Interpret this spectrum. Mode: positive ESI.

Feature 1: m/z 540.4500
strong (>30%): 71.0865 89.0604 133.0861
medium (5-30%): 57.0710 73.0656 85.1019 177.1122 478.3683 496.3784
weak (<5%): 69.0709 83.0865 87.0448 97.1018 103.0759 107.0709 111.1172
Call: Likely formula C28H58O8 ([M+NH4]+, ion C28H62NO8+). Likely class: Organooxygen compounds. tR 4756 s.
Assigned peaks: 57.0710: C4H9+; 71.0865: C5H11+; 73.0656: C4H9O+; 85.1019: C6H13+
Ranked candidates for C28H58O8 [M+NH4]+: CCCCCCCCCCCCCCOCCOCCOCCOCCOCCOCCOCCO 0.48; none of these 0.52

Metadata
Organism or sample type: Streptomyces coelicolor
Mass spectrometer: Diones UltiMate 3000
Preparation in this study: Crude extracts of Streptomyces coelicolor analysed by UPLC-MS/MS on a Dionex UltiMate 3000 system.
Study: Streptomyces data August 2019
Repository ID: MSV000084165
